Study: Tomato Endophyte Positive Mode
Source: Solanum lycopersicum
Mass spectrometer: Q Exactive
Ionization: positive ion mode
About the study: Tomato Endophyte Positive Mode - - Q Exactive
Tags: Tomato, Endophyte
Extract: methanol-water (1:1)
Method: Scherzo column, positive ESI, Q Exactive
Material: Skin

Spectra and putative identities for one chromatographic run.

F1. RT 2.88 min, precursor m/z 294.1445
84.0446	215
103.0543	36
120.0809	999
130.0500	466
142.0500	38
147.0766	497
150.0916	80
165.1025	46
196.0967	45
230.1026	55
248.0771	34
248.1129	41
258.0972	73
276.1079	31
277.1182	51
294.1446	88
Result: Tentative: Phe-Gln (C14H19N3O4, [M+H]+), c1ccccc1CC(N)C(=O)NC(CCC(N)=O)C(=O)O, or a close isomer.
Peak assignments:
- m/z 84.0446 C4H6NO+
- m/z 120.0809 C8H10N+ (loss of C6H10N2O4)
- m/z 130.0500 C5H8NO3+ (loss of C9H12N2O)
- m/z 147.0766 C5H11N2O3+ (loss of C9H9NO)
- m/z 165.1025 C9H13N2O+ (loss of C5H7NO3)
- m/z 277.1182 C14H17N2O4+ (loss of NH3)
- m/z 294.1446 C14H20N3O4+ precursor

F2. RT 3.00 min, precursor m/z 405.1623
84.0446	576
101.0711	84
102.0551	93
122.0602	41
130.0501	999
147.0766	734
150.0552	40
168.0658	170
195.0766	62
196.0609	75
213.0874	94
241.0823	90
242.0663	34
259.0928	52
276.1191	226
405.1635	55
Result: C15H25N4O9+; most likely C15H24N4O9 as [M+H]+. No structure assigned.
Peak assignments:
- m/z 84.0446 C4H6NO+
- m/z 101.0711 C4H9N2O+
- m/z 102.0551 C4H8NO2+
- m/z 122.0602 C7H8NO+
- m/z 130.0501 C5H8NO3+
- m/z 147.0766 C5H11N2O3+
- m/z 168.0658 C8H10NO3+
- m/z 195.0766 C9H11N2O3+
- m/z 196.0609 C9H10NO4+
- m/z 213.0874 C9H13N2O4+ (loss of C6H12N2O5)
- m/z 241.0823 C10H13N2O5+ (loss of C5H12N2O4)
- m/z 259.0928 C10H15N2O6+ (loss of C5H10N2O3)
- m/z 276.1191 C10H18N3O6+ (loss of C5H7NO3)
- m/z 405.1635 C15H25N4O9+ precursor
Structure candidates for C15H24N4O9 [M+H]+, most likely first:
- NC(=O)CCC(NC(=O)CCC(NC(=O)CCC(N)C(=O)O)C(=O)O)C(=O)O: 0.44
- not listed: 0.56

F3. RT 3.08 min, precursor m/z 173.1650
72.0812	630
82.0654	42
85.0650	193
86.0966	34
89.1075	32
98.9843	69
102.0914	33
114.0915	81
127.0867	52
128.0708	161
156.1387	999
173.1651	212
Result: C9H21N2O+; most likely C9H20N2O as [M+H]+. No structure assigned.
Peak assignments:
- m/z 72.0812 C4H10N+ (loss of C5H11NO)
- m/z 82.0654 C5H8N+ (loss of C4H13NO)
- m/z 85.0650 C5H9O+ (loss of C4H12N2)
- m/z 114.0915 C6H12NO+ (loss of C3H9N)
- m/z 156.1387 C9H18NO+ (loss of NH3)
- m/z 173.1651 C9H21N2O+ precursor

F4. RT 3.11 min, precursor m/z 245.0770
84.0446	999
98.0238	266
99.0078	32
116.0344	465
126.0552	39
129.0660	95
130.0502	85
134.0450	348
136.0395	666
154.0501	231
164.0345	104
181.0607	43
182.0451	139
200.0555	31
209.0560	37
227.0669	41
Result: The ion is C9H13N2O6+. Likely class: Carboxylic acids and derivatives.
Peak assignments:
- m/z 84.0446 C4H6NO+ (loss of C5H7NO5)
- m/z 98.0238 C4H4NO2+ (loss of C5H9NO4)
- m/z 116.0344 C4H6NO3+ (loss of C5H7NO3)
- m/z 129.0660 C5H9N2O2+ (loss of C4H4O4)
- m/z 130.0502 C5H8NO3+ (loss of C4H5NO3)
- m/z 134.0450 C4H8NO4+ (loss of C5H5NO2)
- m/z 136.0395 C7H6NO2+ (loss of C2H7NO4)
- m/z 154.0501 C7H8NO3+ (loss of C2H5NO3)
- m/z 164.0345 C8H6NO3+ (loss of CH7NO3)
- m/z 181.0607 C8H9N2O3+ (loss of CH2O2 + H2O)
- m/z 182.0451 C8H8NO4+ (loss of CH5NO2)
- m/z 227.0669 C9H11N2O5+ (loss of H2O)

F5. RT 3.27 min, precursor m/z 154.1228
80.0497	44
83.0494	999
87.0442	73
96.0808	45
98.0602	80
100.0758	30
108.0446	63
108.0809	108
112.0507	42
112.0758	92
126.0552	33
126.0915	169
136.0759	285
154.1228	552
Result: The ion is C9H16NO+.
Peak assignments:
- m/z 80.0497 C5H6N+ (loss of C4H10O)
- m/z 83.0494 C5H7O+ (loss of C4H9N)
- m/z 96.0808 C6H10N+ (loss of C3H6O)
- m/z 98.0602 C5H8NO+ (loss of C4H8)
- m/z 108.0809 C7H10N+ (loss of C2H6O)
- m/z 112.0758 C6H10NO+ (loss of C3H6)
- m/z 126.0915 C7H12NO+ (loss of C2H4)
- m/z 154.1228 C9H16NO+ precursor

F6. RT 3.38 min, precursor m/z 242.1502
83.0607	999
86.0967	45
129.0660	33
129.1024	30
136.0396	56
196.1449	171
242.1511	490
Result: The ion is C11H20N3O3+.
Peak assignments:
- m/z 83.0607 C4H7N2+ (loss of C7H13NO3)
- m/z 86.0967 C5H12N+ (loss of C6H8N2O3)
- m/z 196.1449 C10H18N3O+ (loss of CH2O2)
- m/z 242.1511 C11H20N3O3+ precursor

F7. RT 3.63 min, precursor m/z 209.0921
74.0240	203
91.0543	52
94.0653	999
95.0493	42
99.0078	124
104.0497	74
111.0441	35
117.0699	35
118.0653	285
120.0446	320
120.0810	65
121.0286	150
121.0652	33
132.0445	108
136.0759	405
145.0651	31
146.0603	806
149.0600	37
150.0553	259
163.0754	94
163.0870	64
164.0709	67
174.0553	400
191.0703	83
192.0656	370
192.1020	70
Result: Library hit: Kynurenine; C10H12N2O3; [M+H]+; Nc1ccccc1C(=O)CC(N)C(=O)O.
Peak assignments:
- m/z 74.0240 C2H4NO2+ (loss of C8H9NO)
- m/z 94.0653 C6H8N+ (loss of C4H5NO3)
- m/z 99.0078 C4H3O3+ (loss of C6H10N2)
- m/z 104.0497 C7H6N+ (loss of C3H7NO3)
- m/z 118.0653 C8H8N+ (loss of C2H5NO3)
- m/z 120.0446 C7H6NO+ (loss of C3H7NO2)
- m/z 132.0445 C8H6NO+ (loss of C2H7NO2)
- m/z 136.0759 C8H10NO+ (loss of C2H3NO2)
- m/z 146.0603 C9H8NO+ (loss of CH5NO2)
- m/z 150.0553 C8H8NO2+ (loss of C2H5NO)
- m/z 163.0870 C9H11N2O+ (loss of CH2O2)
- m/z 164.0709 C9H10NO2+ (loss of CH3NO)
- m/z 174.0553 C10H8NO2+ (loss of H2O + NH3)
- m/z 192.0656 C10H10NO3+ (loss of NH3)

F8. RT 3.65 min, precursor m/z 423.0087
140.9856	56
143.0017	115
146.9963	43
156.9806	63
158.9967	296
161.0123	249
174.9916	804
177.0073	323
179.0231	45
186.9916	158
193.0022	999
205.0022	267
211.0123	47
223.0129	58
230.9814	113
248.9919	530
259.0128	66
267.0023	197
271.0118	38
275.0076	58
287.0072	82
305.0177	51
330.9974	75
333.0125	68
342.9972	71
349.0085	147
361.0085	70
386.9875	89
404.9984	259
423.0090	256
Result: Level 4: C10H17O14P2+.
Peak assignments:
- m/z 143.0017 C2H9O3P2+
- m/z 146.9963 CH9O4P2+
- m/z 158.9967 C2H9O4P2+
- m/z 161.0123 C2H11O4P2+
- m/z 174.9916 C2H9O5P2+
- m/z 177.0073 C2H11O5P2+
- m/z 179.0231 C2H13O5P2+
- m/z 186.9916 C3H9O5P2+
- m/z 193.0022 C2H11O6P2+
- m/z 205.0022 C3H11O6P2+
- m/z 223.0129 C3H13O7P2+ (loss of C7H4O7)
- m/z 230.9814 C4H9O7P2+ (loss of C6H8O7)
- m/z 248.9919 C4H11O8P2+ (loss of C6H6O6)
- m/z 259.0128 C6H13O7P2+ (loss of C4H4O7)
- m/z 267.0023 C4H13O9P2+ (loss of C6H4O5)
- m/z 275.0076 C6H13O8P2+ (loss of C4H4O6)
- m/z 287.0072 C7H13O8P2+ (loss of C3H4O6)
- m/z 330.9974 C8H13O10P2+ (loss of C2H4O4)
- m/z 333.0125 C8H15O10P2+ (loss of C2H2O4)
- m/z 342.9972 C9H13O10P2+ (loss of CH4O4)
- m/z 349.0085 C8H15O11P2+ (loss of C2H2O3)
- m/z 361.0085 C9H15O11P2+ (loss of CH2O3)
- m/z 386.9875 C10H13O12P2+ (loss of 2 H2O)
- m/z 404.9984 C10H15O13P2+ (loss of H2O)
- m/z 423.0090 C10H17O14P2+ precursor

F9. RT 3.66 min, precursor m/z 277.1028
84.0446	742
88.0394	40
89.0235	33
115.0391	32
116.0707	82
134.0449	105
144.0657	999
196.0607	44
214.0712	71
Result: C10H17N2O7+; most likely C10H16N2O7 as [M+H]+. No structure assigned. Likely class: Carboxylic acids and derivatives.
Peak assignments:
- m/z 84.0446 C4H6NO+ (loss of C6H11NO6)
- m/z 88.0394 C3H6NO2+ (loss of C7H11NO5)
- m/z 116.0707 C5H10NO2+ (loss of C5H7NO5)
- m/z 134.0449 C4H8NO4+ (loss of C6H9NO3)
- m/z 144.0657 C6H10NO3+ (loss of C4H7NO4)
- m/z 196.0607 C9H10NO4+ (loss of CH7NO3)
- m/z 214.0712 C9H12NO5+ (loss of CH5NO2)

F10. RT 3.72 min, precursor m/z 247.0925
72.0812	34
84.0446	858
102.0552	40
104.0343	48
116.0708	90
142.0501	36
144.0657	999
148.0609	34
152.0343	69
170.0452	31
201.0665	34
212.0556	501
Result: C9H15N2O6+; most likely C9H14N2O6 as [M+H]+. No structure assigned.
Peak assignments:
- m/z 84.0446 C4H6NO+ (loss of C5H9NO5)
- m/z 102.0552 C4H8NO2+ (loss of C5H7NO4)
- m/z 104.0343 C3H6NO3+ (loss of C6H9NO3)
- m/z 116.0708 C5H10NO2+ (loss of C4H5NO4)
- m/z 144.0657 C6H10NO3+ (loss of C3H5NO3)
- m/z 152.0343 C7H6NO3+ (loss of C2H9NO3)
- m/z 212.0556 C9H10NO5+ (loss of H2O + NH3)

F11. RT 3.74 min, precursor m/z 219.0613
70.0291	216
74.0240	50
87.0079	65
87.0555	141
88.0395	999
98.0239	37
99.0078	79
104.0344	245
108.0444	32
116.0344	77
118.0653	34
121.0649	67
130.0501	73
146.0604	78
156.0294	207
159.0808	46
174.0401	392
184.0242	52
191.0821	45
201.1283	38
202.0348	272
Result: C7H11N2O6+; most likely C7H10N2O6 as [M+H]+. No structure assigned. Likely class: Carboxylic acids and derivatives.
Peak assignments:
- m/z 70.0291 C3H4NO+ (loss of C4H7NO5)
- m/z 74.0240 C2H4NO2+ (loss of C5H7NO4)
- m/z 87.0079 C3H3O3+ (loss of C4H8N2O3)
- m/z 87.0555 C3H7N2O+ (loss of C4H4O5)
- m/z 88.0395 C3H6NO2+ (loss of C4H5NO4)
- m/z 99.0078 C4H3O3+ (loss of C3H8N2O3)
- m/z 104.0344 C3H6NO3+ (loss of C4H5NO3)
- m/z 116.0344 C4H6NO3+ (loss of C3H5NO3)
- m/z 130.0501 C5H8NO3+ (loss of C2H3NO3)
- m/z 156.0294 C6H6NO4+ (loss of CH5NO2)
- m/z 174.0401 C6H8NO5+ (loss of CH3NO)
- m/z 184.0242 C7H6NO5+ (loss of H2O + NH3)
- m/z 202.0348 C7H8NO6+ (loss of NH3)
Structure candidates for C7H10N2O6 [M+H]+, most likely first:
- NC(=O)CC(NC(=O)CC(=O)O)C(=O)O (in silico): 0.15
- not listed: 0.85

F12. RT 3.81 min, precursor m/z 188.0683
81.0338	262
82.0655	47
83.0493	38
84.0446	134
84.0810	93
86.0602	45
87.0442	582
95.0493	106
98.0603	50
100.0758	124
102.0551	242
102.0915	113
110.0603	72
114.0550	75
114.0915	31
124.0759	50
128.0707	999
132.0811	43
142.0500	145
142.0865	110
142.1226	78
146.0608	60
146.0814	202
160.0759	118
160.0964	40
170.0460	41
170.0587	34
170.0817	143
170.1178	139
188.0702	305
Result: The ion is C9H11NNaO2+. Another ion of the same compound would help confirm this.
Peak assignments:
- m/z 81.0338 C5H5O+ (loss of C4H6NNaO)
- m/z 82.0655 C5H8N+ (loss of C4H3NaO2)
- m/z 84.0446 C4H6NO+ (loss of C5H5NaO)
- m/z 84.0810 C5H10N+ (loss of C4HNaO2)
- m/z 86.0602 C4H8NO+ (loss of C5H3NaO)
- m/z 87.0442 C4H7O2+ (loss of C5H4NNa)
- m/z 95.0493 C6H7O+ (loss of C3H4NNaO)
- m/z 98.0603 C5H8NO+ (loss of C4H3NaO)
- m/z 100.0758 C5H10NO+ (loss of C4HNaO)
- m/z 102.0551 C4H8NO2+ (loss of C5H3Na)
- m/z 110.0603 C6H8NO+ (loss of C3H3NaO)
- m/z 114.0550 C5H8NO2+ (loss of C4H3Na)
- m/z 124.0759 C7H10NO+ (loss of C2HNaO)
- m/z 128.0707 C6H10NO2+ (loss of C3HNa)
- m/z 146.0608 C9H8NO+ (loss of H3NaO)
- m/z 188.0702 C9H11NNaO2+ precursor

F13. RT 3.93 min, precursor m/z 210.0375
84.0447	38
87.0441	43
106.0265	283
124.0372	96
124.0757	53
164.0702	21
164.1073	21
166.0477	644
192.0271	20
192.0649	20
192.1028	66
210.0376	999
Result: C7H9NNaO5+; most likely C7H9NO5 as [M+Na]+. No structure assigned.
Peak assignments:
- m/z 84.0447 C4H6NO+ (loss of C3H3NaO4)
- m/z 87.0441 C4H7O2+ (loss of C3H2NNaO3)
- m/z 106.0265 C4H5NNaO+ (loss of C3H4O4)
- m/z 124.0372 C4H7NNaO2+ (loss of C3H2O3)
- m/z 166.0477 C6H9NNaO3+ (loss of CO2)
- m/z 210.0376 C7H9NNaO5+ precursor

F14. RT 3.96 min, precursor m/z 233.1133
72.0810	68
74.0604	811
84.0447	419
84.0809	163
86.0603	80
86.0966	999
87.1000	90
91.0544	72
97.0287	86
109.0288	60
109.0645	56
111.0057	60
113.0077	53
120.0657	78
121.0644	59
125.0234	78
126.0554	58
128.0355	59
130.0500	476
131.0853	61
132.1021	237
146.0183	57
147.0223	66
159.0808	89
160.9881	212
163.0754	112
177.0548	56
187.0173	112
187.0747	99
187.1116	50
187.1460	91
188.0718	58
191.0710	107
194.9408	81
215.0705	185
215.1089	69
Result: C9H17N2O5+; most likely C9H16N2O5 as [M+H]+. No structure assigned. Likely class: Carboxylic acids and derivatives.
Peak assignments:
- m/z 72.0810 C4H10N+ (loss of C5H7NO5)
- m/z 74.0604 C3H8NO+ (loss of C6H9NO4)
- m/z 84.0447 C4H6NO+ (loss of C5H11NO4)
- m/z 84.0809 C5H10N+ (loss of C4H7NO5)
- m/z 86.0603 C4H8NO+ (loss of C5H9NO4)
- m/z 86.0966 C5H12N+ (loss of C4H5NO5)
- m/z 91.0544 C7H7+ (loss of C2H10N2O5)
- m/z 97.0287 C5H5O2+ (loss of C4H12N2O3)
- m/z 109.0288 C6H5O2+ (loss of C3H12N2O3)
- m/z 109.0645 C7H9O+ (loss of C2H8N2O4)
- m/z 120.0657 C4H10NO3+ (loss of C5H7NO2)
- m/z 121.0644 C8H9O+ (loss of CH8N2O4)
- m/z 125.0234 C6H5O3+ (loss of C3H12N2O2)
- m/z 126.0554 C6H8NO2+ (loss of C3H9NO3)
- m/z 130.0500 C5H8NO3+ (loss of C4H9NO2)
- m/z 132.1021 C6H14NO2+ (loss of C3H3NO3)

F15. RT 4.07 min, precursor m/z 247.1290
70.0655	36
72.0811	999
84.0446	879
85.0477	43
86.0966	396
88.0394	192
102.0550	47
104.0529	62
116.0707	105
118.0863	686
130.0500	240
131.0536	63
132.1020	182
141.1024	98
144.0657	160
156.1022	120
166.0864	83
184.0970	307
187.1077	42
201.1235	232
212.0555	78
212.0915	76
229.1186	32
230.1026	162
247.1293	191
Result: Level 3: related to the [M+H]+ ion of gamma-Glutamylleucine, CC(C)CC(NC(=O)CCC(N)C(=O)O)C(=O)O, with -CH2 (-14.0157 Da). Ion C10H19N2O5+, neutral C10H18N2O5. The scaffold is a hypothesis.
Peak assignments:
- m/z 72.0811 C4H10N+ (loss of C6H9NO5)
- m/z 84.0446 C4H6NO+ (loss of C6H13NO4)
- m/z 86.0966 C5H12N+ (loss of C5H7NO5)
- m/z 88.0394 C3H6NO2+ (loss of C7H13NO3)
- m/z 102.0550 C4H8NO2+ (loss of C6H11NO3)
- m/z 118.0863 C5H12NO2+ (loss of C5H7NO3)
- m/z 130.0500 C5H8NO3+ (loss of C5H11NO2)
- m/z 132.1020 C6H14NO2+ (loss of C4H5NO3)
- m/z 156.1022 C8H14NO2+ (loss of C2H5NO3)
- m/z 184.0970 C9H14NO3+ (loss of CH5NO2)
- m/z 229.1186 C10H17N2O4+ (loss of H2O)
- m/z 230.1026 C10H16NO5+ (loss of NH3)
- m/z 247.1293 C10H19N2O5+ precursor

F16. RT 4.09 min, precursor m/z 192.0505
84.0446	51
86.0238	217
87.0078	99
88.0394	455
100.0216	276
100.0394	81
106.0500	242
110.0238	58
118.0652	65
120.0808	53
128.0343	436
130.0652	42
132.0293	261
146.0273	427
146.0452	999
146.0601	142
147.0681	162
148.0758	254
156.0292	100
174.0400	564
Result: C6H10NO6+; most likely C6H9NO6 as [M+H]+. No structure assigned.
Peak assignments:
- m/z 84.0446 C4H6NO+ (loss of C2H4O5)
- m/z 86.0238 C3H4NO2+ (loss of C3H6O4)
- m/z 87.0078 C3H3O3+ (loss of C3H7NO3)
- m/z 88.0394 C3H6NO2+ (loss of C3H4O4)
- m/z 100.0394 C4H6NO2+ (loss of C2H4O4)
- m/z 106.0500 C3H8NO3+ (loss of C3H2O3)
- m/z 110.0238 C5H4NO2+ (loss of CH6O4)
- m/z 128.0343 C5H6NO3+ (loss of CH2O2 + H2O)
- m/z 132.0293 C4H6NO4+ (loss of C2H4O2)
- m/z 146.0452 C5H8NO4+ (loss of CH2O2)
- m/z 156.0292 C6H6NO4+ (loss of 2 H2O)
- m/z 174.0400 C6H8NO5+ (loss of H2O)
Structure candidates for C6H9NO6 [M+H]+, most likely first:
- 2-amino-3-(2-carboxyacetyl)oxypropanoic acid, NC(COC(=O)CC(=O)O)C(=O)O: 0.19
- O=C(O)CC(=O)NC(CO)C(=O)O (in silico): 0.07
- not listed: 0.74

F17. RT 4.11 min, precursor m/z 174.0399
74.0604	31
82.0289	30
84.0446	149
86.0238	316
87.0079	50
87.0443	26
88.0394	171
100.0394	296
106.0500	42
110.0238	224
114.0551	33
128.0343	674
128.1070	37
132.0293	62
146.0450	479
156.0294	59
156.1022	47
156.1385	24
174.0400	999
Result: The ion is C6H8NO5+.
Peak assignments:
- m/z 74.0604 C3H8NO+ (loss of C3O4)
- m/z 82.0289 C4H4NO+ (loss of C2H4O4)
- m/z 84.0446 C4H6NO+ (loss of C2H2O4)
- m/z 86.0238 C3H4NO2+ (loss of C3H4O3)
- m/z 87.0079 C3H3O3+ (loss of C3H5NO2)
- m/z 88.0394 C3H6NO2+ (loss of C3H2O3)
- m/z 100.0394 C4H6NO2+ (loss of C2H2O3)
- m/z 110.0238 C5H4NO2+ (loss of CH2O2 + H2O)
- m/z 128.0343 C5H6NO3+ (loss of CH2O2)
- m/z 132.0293 C4H6NO4+ (loss of C2H2O)
- m/z 146.0450 C5H8NO4+ (loss of CO)
- m/z 156.0294 C6H6NO4+ (loss of H2O)
- m/z 174.0400 C6H8NO5+ precursor

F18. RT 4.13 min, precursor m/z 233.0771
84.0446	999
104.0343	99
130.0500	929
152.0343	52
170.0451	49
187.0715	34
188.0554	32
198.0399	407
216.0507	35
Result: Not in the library, but it fragments like Aceglutamide (CC(=O)NC(CCC(N)=O)C(=O)O) offset by +43.9898 = +CO2. Ion C8H13N2O6+, neutral C8H12N2O6. The formula is firmer than the structure.
Peak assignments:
- m/z 84.0446 C4H6NO+ (loss of C4H7NO5)
- m/z 104.0343 C3H6NO3+ (loss of C5H7NO3)
- m/z 130.0500 C5H8NO3+ (loss of C3H5NO3)
- m/z 187.0715 C7H11N2O4+ (loss of CH2O2)
- m/z 188.0554 C7H10NO5+ (loss of CH3NO)
- m/z 216.0507 C8H10NO6+ (loss of NH3)
